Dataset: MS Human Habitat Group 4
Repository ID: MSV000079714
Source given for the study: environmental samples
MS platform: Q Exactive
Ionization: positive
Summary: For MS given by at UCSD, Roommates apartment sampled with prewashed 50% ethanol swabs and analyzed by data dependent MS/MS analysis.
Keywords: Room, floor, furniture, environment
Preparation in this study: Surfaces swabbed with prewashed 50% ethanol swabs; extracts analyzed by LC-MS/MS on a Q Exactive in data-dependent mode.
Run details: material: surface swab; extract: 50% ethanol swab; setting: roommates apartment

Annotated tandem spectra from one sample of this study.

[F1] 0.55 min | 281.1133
[88.1126,2]
[115.0868,28] C5H11N2O+
[116.0708,100] C5H10NO2+
[117.0742,6]
[120.0809,4]
[133.0971,24] C5H13N2O2+
[136.0618,13]
[149.0233,50] C8H5O3+
[150.0266,5]
[150.0774,9]
[199.0864,13] C12H11N2O+
[200.0899,2]
[217.0970,26] C12H13N2O2+
[218.0811,7] C12H12NO3+
[218.1006,4]
[245.0922,8] C13H13N2O3+
[263.1024,17] C13H15N2O4+
[264.1057,3]
[281.1130,22] C13H17N2O5+ precursor
Which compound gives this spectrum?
Likely formula C13H16N2O5 ([M+H]+, ion C13H17N2O5+).
Possible structures for C13H16N2O5 [M+H]+ (probability): 0.21 NCCCC(NC(=O)c1ccccc1C(=O)O)C(=O)O; 0.79 none of these

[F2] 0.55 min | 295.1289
[84.0813,100] C5H10N+
[85.0298,4]
[85.0846,6]
[97.0651,5] C6H9O+
[99.0445,6] C5H7O2+
[100.1124,6] C6H14N+
[116.0722,4]
[120.0824,5]
[123.0442,8] C7H7O2+
[129.1024,19] C6H13N2O+
[130.0863,83] C6H12NO2+
[131.0902,6]
[136.0762,6] C8H10NO+
[139.0519,6]
[147.1126,70] C6H15N2O2+
[148.1159,6]
[149.0232,36] C8H5O3+
[150.0284,3]
[182.0837,5]
[192.0654,5] C10H10NO3+
[213.1052,4]
[217.1047,21]
[231.1165,7]
[232.0996,3]
[259.1072,10] C14H15N2O3+
[277.1182,5] C14H17N2O4+
[279.0978,5] C13H15N2O5+
[295.1287,23] C14H19N2O5+ precursor
What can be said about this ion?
Likely formula C14H18N2O5 ([M+H]+, ion C14H19N2O5+).
Possible structures for C14H18N2O5 [M+H]+ (probability): 0.28 2-[(5-amino-1-carboxypentyl)carbamoyl]benzoic acid, NCCCCC(NC(=O)c1ccccc1C(=O)O)C(=O)O; 0.13 2-[[(5S)-5-amino-5-carboxypentyl]carbamoyl]benzoic acid, NC(CCCCNC(=O)c1ccccc1C(=O)O)C(=O)O; 0.59 none of these

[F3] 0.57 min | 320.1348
[81.0342,3]
[85.0289,27] C4H5O2+
[86.0970,7]
[88.0403,3]
[97.0288,8] C5H5O2+
[97.0658,2]
[99.0444,8] C5H7O2+
[109.0287,56] C6H5O2+
[116.0344,17]
[116.0718,6]
[125.0236,7] C6H5O3+
[127.0393,11] C6H7O3+
[139.0768,4]
[141.0545,100] C7H9O3+
[142.0580,8]
[145.0511,8]
[157.0497,13] C7H9O4+
[162.0396,10] C5H8NO5+
[173.1306,6]
[259.1192,4]
[274.1305,2]
[320.1362,7] C13H22NO8+ precursor
Best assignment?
Likely formula C13H18O8 ([M+NH4]+, ion C13H22NO8+).
Possible structures for C13H18O8 [M+NH4]+ (probability): 0.26 Methoxybenzenediol + O-Hex, COc1cc(O)ccc1OC1OC(CO)C(O)C(O)C1O; 0.13 COc1cc(O)cc(OC2OC(CO)C(O)C(O)C2O)c1; 0.12 Tachioside, COc1cc(OC2OC(CO)C(O)C(O)C2O)ccc1O; 0.07 COc1ccc(O)c(OC2OC(CO)C(O)C(O)C2O)c1; 0.06 COc1c(O)cccc1OC1OC(CO)C(O)C(O)C1O; 0.36 none of these

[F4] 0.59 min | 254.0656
[88.0398,13] C3H6NO2+
[106.0502,88] C3H8NO3+
[107.0538,3]
[149.0233,100] C8H5O3+
[150.0266,10]
[162.0547,3]
[172.0391,6] C10H6NO2+
[190.0497,31] C10H8NO3+
[191.0536,4]
[218.0447,2]
[236.0549,3]
Identity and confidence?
Likely formula C11H11NO6 ([M+H]+, ion C11H12NO6+).
Possible structures for C11H11NO6 [M+H]+ (probability): 0.44 2-[[(1S)-1-carboxy-2-hydroxyethyl]carbamoyl]benzoic acid, O=C(O)c1ccccc1C(=O)NC(CO)C(=O)O; 0.09 2-[(2S)-2-amino-2-carboxyethoxy]carbonylbenzoic acid, NC(COC(=O)c1ccccc1C(=O)O)C(=O)O; 0.47 none of these

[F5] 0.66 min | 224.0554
[76.0399,38] C2H6NO2+
[88.0397,2]
[95.0494,3]
[109.0650,2]
[120.0810,5]
[132.0808,7]
[149.0232,100] C8H5O3+
[150.0265,10]
[155.9745,5]
[160.0392,49] C9H6NO2+
[161.0425,6]
[165.0543,3]
[167.0703,2]
[177.9563,3]
[178.0860,19]
[200.9715,5]
Best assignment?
Likely formula C10H9NO5 ([M+H]+, ion C10H10NO5+).
Possible structures for C10H9NO5 [M+H]+ (probability): 0.49 2-(carboxymethylcarbamoyl)benzoic acid, O=C(O)CNC(=O)c1ccccc1C(=O)O; 0.03 2-(1,1-dihydroxy-3-oxoisoindol-2-yl)acetic acid, O=C(O)CN1C(=O)c2ccccc2C1(O)O; 0.48 none of these

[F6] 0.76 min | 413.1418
[89.0609,2]
[115.0799,1]
[136.0522,5] C8H8O2+•
[140.0699,6]
[148.0519,1] C9H8O2+•
[161.9730,1]
[163.2059,1]
[167.0725,1]
[185.0443,4] C8H9O5+
[189.0548,4] C11H9O3+
[199.0965,1] C10H15O4+
[201.0248,1] C4H9O9+
[215.0033,1] C4H7O10+
[231.0345,1] C5H11O10+
[236.2047,1]
[239.0364,2]
[239.0907,1]
[246.1269,4]
[250.0806,7] C11H15NaO5+•
[251.0886,13] C11H16NaO5+
[282.1443,7]
[353.8375,1]
[376.9462,1]
[413.1413,100] C17H26NaO10+ precursor
Identity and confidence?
Likely formula C17H26O10 ([M+Na]+, ion C17H26NaO10+).
Possible structures for C17H26O10 [M+Na]+ (probability): 0.50 COc1cc(CC(O)CO)cc(OC)c1OC1OC(CO)C(O)C(O)C1O; 0.50 none of these

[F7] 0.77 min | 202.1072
[81.0704,24] C6H9+
[83.0496,15] C5H7O+
[84.0449,18] C4H6NO+
[86.0605,100] C4H8NO+
[87.0445,26] C4H7O2+
[95.0494,15] C6H7O+
[97.0651,20] C6H9O+
[98.0604,24] C5H8NO+
[99.0444,100] C5H7O2+
[101.0600,18] C5H9O2+
[104.0708,23] C4H10NO2+
[109.0650,34] C7H9O+
[111.0443,32] C6H7O2+
[121.0649,19] C8H9O+
[125.0612,23]
[127.0755,19] C7H11O2+
[129.0547,19] C6H9O3+
[139.0753,30] C8H11O2+
[141.0908,25] C8H13O2+
[142.0881,16]
[144.1018,16] C7H14NO2+
[155.1064,15]
[156.1381,41]
[166.0883,18]
[167.0720,28]
[169.0858,21]
[184.0965,45] C9H14NO3+
[184.1357,44]
Identity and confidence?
The ion is C9H16NO4+. Possibly formed in the source.

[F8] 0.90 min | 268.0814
[89.0603,5] C4H9O2+
[95.0507,3]
[99.0458,3]
[102.0553,33] C4H8NO2+
[102.0928,4]
[103.0392,7] C4H7O3+
[107.0872,3]
[120.0657,70] C4H10NO3+
[121.0703,4]
[125.0977,4]
[133.0876,5]
[136.0633,4]
[143.1085,7]
[149.0232,100] C8H5O3+
[150.0266,12]
[160.0413,4]
[162.9835,3]
[180.9956,4]
[183.0131,8]
[186.0550,22] C11H8NO2+
[187.0603,3]
[204.0652,19] C11H10NO3+
[209.0817,5] C11H13O4+
[232.0640,4]
[249.0873,11]
[250.0741,5]
[251.0951,5]
[253.1319,3]
Identity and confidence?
Likely formula C12H13NO6 ([M+H]+, ion C12H14NO6+).
Possible structures for C12H13NO6 [M+H]+ (probability): 0.10 NC(CCOC(=O)c1ccccc1C(=O)O)C(=O)O (in silico); 0.09 CC(O)C(NC(=O)c1ccccc1C(=O)O)C(=O)O; 0.81 none of these

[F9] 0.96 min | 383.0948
[83.0503,1]
[85.0299,1]
[86.0976,1]
[103.0401,1]
[104.1080,1]
[125.0973,2]
[127.0404,1]
[140.0683,9]
[143.1082,1]
[145.0509,1]
[183.1022,4] C10H15O3+
[184.0760,1]
[185.0419,19] C6H10NaO5+
[186.0475,1]
[217.0783,1]
[221.0418,13] C9H10NaO5+
[222.0478,2]
[223.0397,5]
[225.0368,7] C8H10NaO6+
[225.0760,1] C11H13O5+
[226.0450,1]
[240.9790,2]
[242.9983,4]
[252.0746,2]
[252.1370,1]
[261.0081,2]
[367.0427,1]
[383.0946,100] C15H20NaO10+ precursor
What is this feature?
Likely formula C15H20O10 ([M+Na]+, ion C15H20NaO10+).
Possible structures for C15H20O10 [M+Na]+ (probability): 0.06 Glucosyringic acid, COc1cc(C(=O)O)cc(OC)c1OC1OC(CO)C(O)C(O)C1O; 0.06 Benzoic acid + 1O, 2MeO, O-Hex, COc1cc(C(=O)OC2OC(CO)C(O)C(O)C2O)cc(OC)c1O; 0.88 none of these

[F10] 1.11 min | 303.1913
[114.0552,19] C5H8NO2+
[115.0868,30] C5H11N2O+
[116.0708,100] C5H10NO2+
[117.0741,6]
[123.0441,6] C7H7O2+
[128.0707,8] C6H10NO2+
[132.0290,2]
[133.0971,3]
[139.0389,3]
[141.1020,3]
[142.1225,2]
[144.0656,5] C6H10NO3+
[145.0972,2]
[147.0440,3]
[151.0389,13] C8H7O3+
[171.0764,4]
[172.0602,42] C7H10NO4+
[173.0637,4]
[188.1281,3]
[189.0867,7] C7H13N2O4+
[240.1593,6] C13H22NO3+
[285.1807,3]
[286.1611,3]
[303.1910,23] C14H27N2O5+ precursor
What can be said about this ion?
Likely formula C14H26N2O5 ([M+H]+, ion C14H27N2O5+).
Possible structures for C14H26N2O5 [M+H]+ (probability): 0.29 9-[[(1S)-4-amino-1-carboxybutyl]amino]-9-oxononanoic acid, NCCCC(NC(=O)CCCCCCCC(=O)O)C(=O)O; 0.71 none of these

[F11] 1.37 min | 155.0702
[79.0548,18] C6H7+
[81.0704,88] C6H9+
[82.0737,9]
[83.0497,25] C5H7O+
[85.0289,15] C4H5O2+
[85.0653,17] C5H9O+
[90.9481,11]
[91.0546,15] C7H7+
[93.0703,33] C7H9+
[95.0495,73] C6H7O+
[95.0859,42]
[97.0652,90] C6H9O+
[99.0444,48] C5H7O2+
[109.0650,79] C7H9O+
[109.1014,19]
[111.0443,100] C6H7O2+
[111.0807,32] C7H11O+
[113.9639,55]
[119.0493,10] C8H7O+
[123.0443,11] C7H7O2+
[127.0754,33] C7H11O2+
[128.1434,8]
[129.0547,15] C6H9O3+
[131.9742,28]
[137.0596,48] C8H9O2+
[137.0959,15]
[139.0753,17]
[155.0702,67] C8H11O3+ precursor
Identity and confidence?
The ion is C8H11O3+.

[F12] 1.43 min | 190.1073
[81.0704,16] C6H9+
[84.0819,4]
[93.0704,6] C7H9+
[105.9634,10]
[107.0869,3]
[109.0650,18] C7H9O+
[111.0444,11] C6H7O2+
[116.9664,16]
[121.9662,23]
[123.9645,12]
[127.0754,18] C7H11O2+
[131.0871,4]
[133.0662,4]
[135.0820,3]
[137.0596,89] C8H9O2+
[138.0629,10]
[139.9819,28]
[145.1028,3]
[149.0963,6]
[155.0701,35] C8H11O3+
[156.0756,6]
[160.0522,5]
[162.0549,10]
[166.9805,5]
[167.9768,47]
[168.9803,3]
[173.0807,100] C8H13O4+
[174.0842,10]
Identity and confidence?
Likely formula C8H12O4 ([M+NH4]+, ion C8H16NO4+).

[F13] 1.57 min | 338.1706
[95.0608,5] C5H7N2+
[99.0807,2] C6H11O+
[124.0869,3] C6H10N3+
[168.0766,5] C7H10N3O2+
[221.1641,1]
[247.1436,3] C14H19N2O2+
[265.1541,39] C14H21N2O3+
[266.1574,7]
[294.1808,5] C15H24N3O3+
[295.1838,1]
[320.1591,3]
[338.1703,100] C16H24N3O5+ precursor
Annotation?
Tentative composition C16H24N3O5+.

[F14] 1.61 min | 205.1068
[79.0548,8] C6H7+
[81.0704,16] C6H9+
[95.0497,4] C6H7O+
[95.0859,25] C7H11+
[99.0445,5] C5H7O2+
[105.0702,12] C8H9+
[109.0649,4] C7H9O+
[121.0048,9]
[123.0806,100]
[124.0854,11]
[130.0099,19]
[133.0664,4]
[139.0155,4]
[141.0909,18] C8H13O2+
[147.0803,5]
[149.0232,19]
[149.0980,15]
[151.0773,49]
[152.0786,7]
[161.0619,4]
[161.0982,5]
[169.0858,29] C9H13O3+
[170.0914,4]
[186.0100,14]
[187.0963,30] C9H15O4+
[188.1026,4]
[195.0125,46]
[197.0152,5]
Best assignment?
The ion is C9H17O5+. Another ion of the same compound would help confirm this.

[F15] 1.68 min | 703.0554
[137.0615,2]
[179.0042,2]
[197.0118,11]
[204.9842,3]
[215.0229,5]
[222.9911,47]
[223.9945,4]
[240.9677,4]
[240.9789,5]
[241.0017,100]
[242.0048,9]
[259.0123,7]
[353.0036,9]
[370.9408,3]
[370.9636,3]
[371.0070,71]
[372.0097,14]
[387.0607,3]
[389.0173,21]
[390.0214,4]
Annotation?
Formula only (level 4): C19H21F3N2O23, [M+H]+.

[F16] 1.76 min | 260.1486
[99.0808,3]
[100.0397,46] C4H6NO2+
[101.0429,2]
[113.9639,2]
[116.0708,5] C5H10NO2+
[118.0500,16] C4H8NO3+
[139.0753,2]
[146.0447,100] C5H8NO4+
[147.0483,6]
[156.1382,13] C9H18NO+
[157.1416,2]
[168.1380,2]
[214.1436,12] C11H20NO3+
[215.1469,2]
[260.1496,5] C12H22NO5+ precursor
Annotation?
Likely formula C12H21NO5 ([M+H]+, ion C12H22NO5+).
Possible structures for C12H21NO5 [M+H]+ (probability): 0.20 CCCCCC(=O)CC(NC(C)C(=O)O)C(=O)O (in silico); 0.80 none of these

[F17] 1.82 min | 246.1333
[85.0289,2]
[86.0241,36] C3H4NO2+
[86.0969,7] C5H12N+
[95.0496,3]
[99.0444,4]
[99.0808,6] C6H11O+
[102.0553,8] C4H8NO2+
[104.0345,8] C3H6NO3+
[124.0872,3]
[132.0291,100] C4H6NO4+
[133.0327,5]
[153.0907,3]
[193.0858,2]
[200.1279,11] C10H18NO3+
[211.0963,3]
[211.1323,2]
[246.1350,7] C11H20NO5+ precursor
What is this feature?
Likely formula C11H19NO5 ([M+H]+, ion C11H20NO5+).
Possible structures for C11H19NO5 [M+H]+ (probability): 0.20 CCCCCC(=O)CC(NCC(=O)O)C(=O)O (in silico); 0.80 none of these

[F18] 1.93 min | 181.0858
[93.0703,29] C7H9+
[95.0495,45] C6H7O+
[95.0859,12] C7H11+
[97.0651,22] C6H9O+
[99.0444,42] C5H7O2+
[99.0808,11] C6H11O+
[107.0857,17] C8H11+
[109.0650,9] C7H9O+
[111.0807,13] C7H11O+
[113.9639,23]
[119.0856,9] C9H11+
[121.0285,13] C7H5O2+
[121.0649,17] C8H9O+
[121.1012,12]
[123.0442,9] C7H7O2+
[123.0805,26]
[125.0598,15] C7H9O2+
[131.9743,10]
[135.0804,55] C9H11O+
[136.0755,15]
[137.0959,13] C9H13O+
[139.0753,10] C8H11O2+
[153.0908,15] C9H13O2+
[163.0752,100] C10H11O2+
[164.0696,9]
[164.0793,8]
[165.0909,16]
[181.0856,67] C10H13O3+ precursor
What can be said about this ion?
The ion is C10H13O3+.

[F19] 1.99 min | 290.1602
[76.0399,2]
[91.0548,2]
[95.0494,4]
[97.0653,3]
[99.0445,4]
[109.1015,4] C8H13+
[119.0495,2]
[123.0442,51] C7H7O2+
[123.0804,3]
[124.0472,3]
[130.0499,25] C5H8NO3+
[132.0293,5] C4H6NO4+
[139.0389,100] C7H7O3+
[140.0423,7]
[147.0439,17] C9H7O2+
[151.0388,4]
[161.0595,4] C10H9O2+
[165.0545,18]
[176.0553,13] C6H10NO5+
[179.0702,4] C10H11O3+
[184.1331,17] C10H18NO2+
[185.1363,2]
[207.0649,10]
[212.1279,7] C11H18NO3+
[230.1385,51] C11H20NO4+
[231.1417,8]
[244.1542,5] C12H22NO4+
[290.1619,26] C13H24NO6+ precursor
What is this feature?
Likely formula C13H23NO6 ([M+H]+, ion C13H24NO6+).

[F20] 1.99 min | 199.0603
[81.0704,4]
[93.0703,6] C7H9+
[95.0496,36] C6H7O+
[95.0859,5]
[97.0652,7] C6H9O+
[99.0444,5] C5H7O2+
[99.0808,4]
[107.0859,4]
[111.0806,5] C7H11O+
[121.0649,3]
[123.0442,18] C7H7O2+
[123.0805,4]
[127.1117,3]
[128.9508,5]
[135.0804,7]
[139.0753,5]
[140.0467,100] C7H8O3+•
[141.0498,10]
[146.9617,3]
[153.0910,5]
[155.0701,26] C8H11O3+
[156.0736,3]
[163.0752,5]
[163.1114,3]
[181.0497,6] C9H9O4+
[181.0855,14]
[181.1215,4]
[199.0603,3] C9H11O5+ precursor
Best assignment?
Likely formula C9H10O5 ([M+H]+, ion C9H11O5+).
Possible structures for C9H10O5 [M+H]+ (probability): 0.30 Syringic acid, COc1cc(C(=O)O)cc(OC)c1O; 0.24 3-Hydroxy-4,5-dimethoxybenzoic acid, COc1cc(C(=O)O)cc(O)c1OC; 0.46 none of these

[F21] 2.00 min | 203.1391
[79.0548,5] C6H7+
[81.0705,6] C6H9+
[83.0497,6] C5H7O+
[85.0401,13] C3H5N2O+
[87.0558,22] C3H7N2O+
[89.0350,25] C2H5N2O2+
[93.0703,4] C7H9+
[95.0869,4]
[97.0289,6] C5H5O2+
[97.1016,4] C7H13+
[99.0808,18] C6H11O+
[107.0858,12] C8H11+
[109.0653,4] C7H9O+
[114.1280,34] C7H16N+
[124.1122,7] C8H14N+
[125.0962,17]
[142.1226,58] C8H16NO+
[143.1068,11] C8H15O2+
[143.1278,6]
[159.0826,4]
[160.0392,31]
[161.0648,11]
[163.1117,4]
[168.1018,7] C9H14NO2+
[183.0777,18]
[185.1318,4]
[187.0751,4]
[203.1390,100] C9H19N2O3+ precursor
Best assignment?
The ion is C9H19N2O3+.

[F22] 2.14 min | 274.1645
[86.0605,7] C4H8NO+
[87.0445,16] C4H7O2+
[88.0397,20] C3H6NO2+
[99.0443,4] C5H7O2+
[99.0807,3]
[106.0502,7] C3H8NO3+
[111.0807,3]
[112.0759,10] C6H10NO+
[114.0551,91] C5H8NO2+
[115.0584,6]
[116.0343,10] C4H6NO3+
[128.0708,5] C6H10NO2+
[139.0389,7] C7H7O3+
[142.0498,68] C6H8NO3+
[143.0534,5]
[159.0915,5]
[160.0603,100] C6H10NO4+
[161.0637,8]
[162.0396,7] C5H8NO5+
[174.0758,7] C7H12NO4+
[194.1169,5] C11H16NO2+
[202.0856,6]
[212.1279,5] C11H18NO3+
[223.1326,5]
[228.1591,8] C12H22NO3+
[241.1431,6]
[258.1331,5] C12H20NO5+
[274.1641,29] C13H24NO5+ precursor
Identity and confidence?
Likely formula C13H23NO5 ([M+H]+, ion C13H24NO5+). Class: Carboxylic acids and derivatives.
Possible structures for C13H23NO5 [M+H]+ (probability): 0.21 CCCCCC(=O)CC(NCCCC(=O)O)C(=O)O (in silico); 0.79 none of these
